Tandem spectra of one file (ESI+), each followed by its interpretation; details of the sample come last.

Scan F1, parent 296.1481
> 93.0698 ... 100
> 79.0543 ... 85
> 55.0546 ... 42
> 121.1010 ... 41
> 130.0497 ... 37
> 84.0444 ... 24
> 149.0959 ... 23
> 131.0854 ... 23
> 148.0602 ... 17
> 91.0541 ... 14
Likely formula C15H21NO5 ([M+H]+, ion C15H22NO5+). Likely class: Carboxylic acids and derivatives. It comes off at 4.1 min.
Annotated peaks: 55.0546 C4H7+; 79.0543 C6H7+; 84.0444 C4H6NO+; 91.0541 C7H7+; 93.0698 C7H9+; 121.1010 C9H13+; 130.0497 C5H8NO3+; 131.0854 C10H11+; 148.0602 C5H10NO4+; 149.0959 C10H13O+

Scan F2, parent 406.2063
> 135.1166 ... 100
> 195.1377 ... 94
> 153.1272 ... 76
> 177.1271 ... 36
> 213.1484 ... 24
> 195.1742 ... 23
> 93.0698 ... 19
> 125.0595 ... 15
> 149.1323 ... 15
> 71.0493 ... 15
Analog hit: 2-[2-[(Z)-pent-2-enyl]-3-[3,4,5-trihydroxy-6-(hydroxymethyl)oxan-2-yl]oxycyclopentyl]acetic acid | CCC=CCC1C(CC(=O)O)CCC1OC1OC(CO)C(O)C(O)C1O | [M+NH4]+ | delta +13.9793 | +O -H2. 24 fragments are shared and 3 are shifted. That gives C18H28O9 ([M+NH4]+). The scaffold is a hypothesis. It comes off at 4.1 min.
Annotated peaks: 71.0493 C4H7O+; 93.0698 C7H9+; 125.0595 C7H9O2+; 135.1166 C10H15+; 149.1323 C11H17+; 153.1272 C10H17O+; 177.1271 C12H17O+; 195.1377 C12H19O2+

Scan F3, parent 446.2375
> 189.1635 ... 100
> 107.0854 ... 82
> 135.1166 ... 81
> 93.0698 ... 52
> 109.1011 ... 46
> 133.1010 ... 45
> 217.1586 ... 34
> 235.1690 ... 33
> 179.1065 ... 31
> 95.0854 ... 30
Likely formula C21H32O9 ([M+NH4]+, ion C21H36NO9+). Likely class: Prenol lipids. It comes off at 4.1 min.
Annotated peaks: 93.0698 C7H9+; 95.0854 C7H11+; 107.0854 C8H11+; 109.1011 C8H13+; 133.1010 C10H13+; 135.1166 C10H15+; 179.1065 C11H15O2+; 189.1635 C14H21+; 217.1586 C15H21O+; 235.1690 C15H23O2+

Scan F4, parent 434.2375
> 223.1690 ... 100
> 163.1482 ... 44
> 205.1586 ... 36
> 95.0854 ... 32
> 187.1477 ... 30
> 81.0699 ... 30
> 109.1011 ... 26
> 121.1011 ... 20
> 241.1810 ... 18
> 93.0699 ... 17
Likely formula C20H32O9 ([M+NH4]+, ion C20H36NO9+). It comes off at 4.2 min.
Annotated peaks: 81.0699 C6H9+; 93.0699 C7H9+; 95.0854 C7H11+; 109.1011 C8H13+; 121.1011 C9H13+; 163.1482 C12H19+; 187.1477 C14H19+; 205.1586 C14H21O+; 223.1690 C14H23O2+

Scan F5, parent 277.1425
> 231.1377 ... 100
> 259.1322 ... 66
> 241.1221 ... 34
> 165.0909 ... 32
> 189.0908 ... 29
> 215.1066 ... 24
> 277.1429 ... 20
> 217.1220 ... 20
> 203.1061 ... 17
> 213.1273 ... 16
Likely formula C16H20O4 ([M+H]+, ion C16H21O4+). It comes off at 4.1 min.
Structure candidates, most likely first: CC1=C(C)C(=O)C(CCC2(C)CCC(=O)O2)=C(C)C1=O as [M+H]+ 0.21; CC(=CCC1=C(C)C(=O)C(C)=C(C)C1=O)CCC(=O)O as [M+H]+ 0.16; Tocopheronic acid, CC1=C(C)C(=O)C(CCC(C)(O)CCC(=O)O)=C(C)C1=O as [M+H-H2O]+ 0.07; something else 0.56
Annotated peaks: 165.0909 C10H13O2+; 189.0908 C12H13O2+ loss of C4H8O2; 203.1061 C13H15O2+ loss of C3H6O2; 213.1273 C15H17O+ loss of CH2O2 + H2O; 215.1066 C14H15O2+ loss of C2H6O2; 217.1220 C14H17O2+ loss of C2H4O2; 231.1377 C15H19O2+ loss of CH2O2; 241.1221 C16H17O2+ loss of 2 H2O; 259.1322 C16H19O3+ loss of H2O; 277.1429 C16H21O4+ (precursor)

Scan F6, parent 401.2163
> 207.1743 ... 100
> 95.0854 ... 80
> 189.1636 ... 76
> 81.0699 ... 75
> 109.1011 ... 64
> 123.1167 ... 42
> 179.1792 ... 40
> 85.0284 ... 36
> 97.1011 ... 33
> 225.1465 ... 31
Composition C20H33O8+; not identified further. It comes off at 4.2 min.
Annotated peaks: 81.0699 C6H9+; 85.0284 C4H5O2+; 95.0854 C7H11+; 97.1011 C7H13+; 109.1011 C8H13+; 123.1167 C9H15+; 179.1792 C13H23+; 189.1636 C14H21+; 207.1743 C14H23O+

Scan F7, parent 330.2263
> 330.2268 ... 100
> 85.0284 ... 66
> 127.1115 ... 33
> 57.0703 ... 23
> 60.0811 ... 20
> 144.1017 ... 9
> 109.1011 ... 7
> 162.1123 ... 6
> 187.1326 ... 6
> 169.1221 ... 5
[M+H]+ of CAR 10:1;O, C17H31NO5 (rule-based lipid annotation). It comes off at 4.1 min.
Annotated peaks: 57.0703 C4H9+; 60.0811 C3H10N+; 85.0284 C4H5O2+; 109.1011 C8H13+; 127.1115 C8H15O+; 144.1017 C7H14NO2+; 162.1123 C7H16NO3+; 169.1221 C10H17O2+; 187.1326 C10H19O3+; 330.2268 C17H32NO5+ (precursor)

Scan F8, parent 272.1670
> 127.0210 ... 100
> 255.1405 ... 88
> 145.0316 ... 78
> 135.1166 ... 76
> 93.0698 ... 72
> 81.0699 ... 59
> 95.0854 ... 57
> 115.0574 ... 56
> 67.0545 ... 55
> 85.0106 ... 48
Composition C14H26NO2S+; not identified further. It comes off at 4.1 min.
Annotated peaks: 67.0545 C5H7+; 81.0699 C6H9+; 85.0106 C4H5S+; 93.0698 C7H9+; 95.0854 C7H11+; 115.0574 C6H11S+; 127.0210 C6H7OS+; 135.1166 C10H15+; 145.0316 C6H9O2S+; 255.1405 C14H23O2S+ loss of NH3

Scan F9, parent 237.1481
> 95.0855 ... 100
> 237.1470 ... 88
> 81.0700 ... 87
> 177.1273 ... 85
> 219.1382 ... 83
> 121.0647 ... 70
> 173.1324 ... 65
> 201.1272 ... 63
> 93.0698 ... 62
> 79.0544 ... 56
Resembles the [M+H-2H2O]+ spectrum of FA 18:2;O3 (m/z 293.2111); the precursor differs by -C4H8. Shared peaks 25, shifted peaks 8. That gives C14H21O3+. Treat the relationship as a lead only. It comes off at 4.2 min.
Annotated peaks: 79.0544 C6H7+; 81.0700 C6H9+; 93.0698 C7H9+; 95.0855 C7H11+; 121.0647 C8H9O+; 173.1324 C13H17+ loss of CH2O2 + H2O; 201.1272 C14H17O+ loss of 2 H2O; 219.1382 C14H19O2+ loss of H2O; 237.1470 C14H21O3+ (precursor)

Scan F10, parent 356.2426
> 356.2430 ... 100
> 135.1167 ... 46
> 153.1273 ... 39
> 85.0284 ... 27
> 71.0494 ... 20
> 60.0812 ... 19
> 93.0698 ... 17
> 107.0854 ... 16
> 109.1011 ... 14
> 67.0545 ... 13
Lipid: CAR 12:2;O (C19H33NO5, [M+H]+). It comes off at 4.1 min.
Annotated peaks: 60.0812 C3H10N+; 67.0545 C5H7+; 71.0494 C4H7O+; 85.0284 C4H5O2+; 93.0698 C7H9+; 107.0854 C8H11+; 109.1011 C8H13+; 135.1167 C10H15+; 153.1273 C10H17O+; 356.2430 C19H34NO5+ (precursor)

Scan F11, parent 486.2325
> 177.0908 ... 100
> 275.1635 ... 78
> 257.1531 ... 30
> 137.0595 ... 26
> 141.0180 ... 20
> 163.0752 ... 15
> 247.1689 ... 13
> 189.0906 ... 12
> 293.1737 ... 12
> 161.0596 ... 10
Likely formula C23H32O10 ([M+NH4]+, ion C23H36NO10+). It comes off at 4.1 min.
Annotated peaks: 137.0595 C8H9O2+; 141.0180 C6H5O4+; 161.0596 C10H9O2+; 163.0752 C10H11O2+; 177.0908 C11H13O2+; 189.0906 C12H13O2+; 247.1689 C16H23O2+; 257.1531 C17H21O2+; 275.1635 C17H23O3+; 293.1737 C17H25O4+

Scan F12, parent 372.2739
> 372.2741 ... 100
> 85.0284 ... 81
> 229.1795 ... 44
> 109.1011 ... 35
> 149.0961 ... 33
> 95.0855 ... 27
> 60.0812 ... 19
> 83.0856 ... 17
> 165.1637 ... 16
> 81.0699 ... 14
Fragments are those of a acylcarnitine. Mass fits CAR 13:1;O, C20H37NO5, as [M+H]+. Only the carbons, unsaturation and extra oxygens of the chain are known. It comes off at 4.1 min.
Annotated peaks: 60.0812 C3H10N+; 81.0699 C6H9+; 83.0856 C6H11+; 85.0284 C4H5O2+; 95.0855 C7H11+; 109.1011 C8H13+; 149.0961 C10H13O+; 165.1637 C12H21+; 229.1795 C13H25O3+; 372.2741 C20H38NO5+ (precursor)

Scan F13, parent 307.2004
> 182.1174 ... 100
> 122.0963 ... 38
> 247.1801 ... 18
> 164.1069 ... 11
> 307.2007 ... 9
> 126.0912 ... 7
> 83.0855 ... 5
Best ion formula, uncertain: C17H27N2O3+. It comes off at 4.1 min.
Annotated peaks: 83.0855 C6H11+; 122.0963 C8H12N+; 126.0912 C7H12NO+; 164.1069 C10H14NO+; 182.1174 C10H16NO2+; 247.1801 C15H23N2O+ loss of C2H4O2; 307.2007 C17H27N2O3+ (precursor)

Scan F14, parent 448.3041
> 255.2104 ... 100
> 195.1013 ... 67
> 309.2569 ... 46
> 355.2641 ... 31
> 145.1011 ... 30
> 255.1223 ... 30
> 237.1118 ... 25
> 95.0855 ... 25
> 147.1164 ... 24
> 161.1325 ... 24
Composition C26H42NO5+; not identified further. Likely class: Steroids and steroid derivatives. It comes off at 4.2 min.
Annotated peaks: 95.0855 C7H11+; 145.1011 C11H13+; 147.1164 C11H15+; 161.1325 C12H17+; 195.1013 C11H15O3+; 237.1118 C13H17O4+; 255.1223 C13H19O5+; 255.2104 C19H27+; 309.2569 C23H33+; 355.2641 C24H35O2+ loss of C2H7NO3

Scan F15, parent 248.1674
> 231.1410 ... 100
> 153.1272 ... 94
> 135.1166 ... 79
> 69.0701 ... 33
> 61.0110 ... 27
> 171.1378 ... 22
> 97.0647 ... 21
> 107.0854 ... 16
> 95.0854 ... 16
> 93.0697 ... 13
Composition C12H26NO2S+; not identified further. It comes off at 4.1 min.
Annotated peaks: 61.0110 C2H5S+; 69.0701 C5H9+; 93.0697 C7H9+; 95.0854 C7H11+; 97.0647 C6H9O+; 107.0854 C8H11+; 135.1166 C10H15+; 153.1272 C10H17O+ loss of C2H9NOS; 171.1378 C10H19O2+ loss of C2H7NS; 231.1410 C12H23O2S+ loss of NH3

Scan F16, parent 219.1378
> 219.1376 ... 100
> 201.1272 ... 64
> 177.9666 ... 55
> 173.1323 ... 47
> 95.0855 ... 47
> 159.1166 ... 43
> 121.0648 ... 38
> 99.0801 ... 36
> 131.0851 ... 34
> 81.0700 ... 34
Composition C14H19O2+; not identified further. May be an in-source fragment. It comes off at 4.2 min.
Annotated peaks: 81.0700 C6H9+; 95.0855 C7H11+; 99.0801 C6H11O+; 121.0648 C8H9O+ loss of C6H10O; 131.0851 C10H11+ loss of C4H8O2; 159.1166 C12H15+ loss of C2H4O2; 173.1323 C13H17+ loss of CH2O2; 201.1272 C14H17O+ loss of H2O; 219.1376 C14H19O2+ (precursor)

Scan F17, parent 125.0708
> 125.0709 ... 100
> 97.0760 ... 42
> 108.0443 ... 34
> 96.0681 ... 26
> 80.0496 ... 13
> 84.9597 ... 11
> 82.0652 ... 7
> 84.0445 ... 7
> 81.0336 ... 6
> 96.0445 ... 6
Likely formula C6H8N2O ([M+H]+, ion C6H9N2O+). It comes off at 4.2 min.
Annotated peaks: 80.0496 C5H6N+ loss of CH3NO; 81.0336 C5H5O+ loss of CH4N2; 82.0652 C5H8N+ loss of HNCO; 84.0445 C4H6NO+ loss of C2H3N; 96.0445 C5H6NO+ loss of CH3N; 97.0760 C5H9N2+ loss of CO; 108.0443 C6H6NO+ loss of NH3; 125.0709 C6H9N2O+ (precursor)

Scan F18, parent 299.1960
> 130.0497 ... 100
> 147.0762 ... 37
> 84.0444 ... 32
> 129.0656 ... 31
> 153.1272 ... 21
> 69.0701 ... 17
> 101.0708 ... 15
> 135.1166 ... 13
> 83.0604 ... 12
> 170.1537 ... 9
Composition C15H27N2O4+; not identified further. Likely class: Carboxylic acids and derivatives. It comes off at 4.1 min.
Annotated peaks: 69.0701 C5H9+; 83.0604 C4H7N2+; 84.0444 C4H6NO+; 101.0708 C4H9N2O+; 129.0656 C5H9N2O2+; 130.0497 C5H8NO3+; 135.1166 C10H15+; 147.0762 C5H11N2O3+; 153.1272 C10H17O+; 170.1537 C10H20NO+

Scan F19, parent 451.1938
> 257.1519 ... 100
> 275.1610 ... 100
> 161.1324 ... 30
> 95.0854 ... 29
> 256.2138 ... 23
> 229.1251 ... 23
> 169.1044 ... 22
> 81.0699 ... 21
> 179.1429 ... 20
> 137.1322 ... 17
Likely formula C21H32O9 ([M+Na]+, ion C21H32NaO9+). It comes off at 4.1 min.
Annotated peaks: 81.0699 C6H9+; 95.0854 C7H11+; 137.1322 C10H17+; 161.1324 C12H17+; 179.1429 C12H19O+; 257.1519 C15H22NaO2+; 275.1610 C15H24NaO3+

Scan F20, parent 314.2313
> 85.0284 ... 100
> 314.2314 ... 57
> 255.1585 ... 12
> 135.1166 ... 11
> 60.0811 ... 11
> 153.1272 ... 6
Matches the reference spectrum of CAR 10:1: C17H32NO4, ion [M]+. Double-bond position and branching are not determined. Compound class: acylcarnitine. It comes off at 4.1 min.
Annotated peaks: 60.0811 C3H10N+; 85.0284 C4H5O2+; 135.1166 C10H15+; 153.1272 C10H17O+; 255.1585 C14H23O4+ loss of C3H9N; 314.2314 C17H32NO4+ (precursor)

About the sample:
Organism or sample type: Homo sapiens
Instrument: Q Exactive
Preparation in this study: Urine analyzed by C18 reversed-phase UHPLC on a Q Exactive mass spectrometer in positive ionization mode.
Material: urine
Clinical group: type 1 diabetes
Method: C18 RP-UHPLC positive mode, Q Exactive
Study: SEED Grants - - Urine
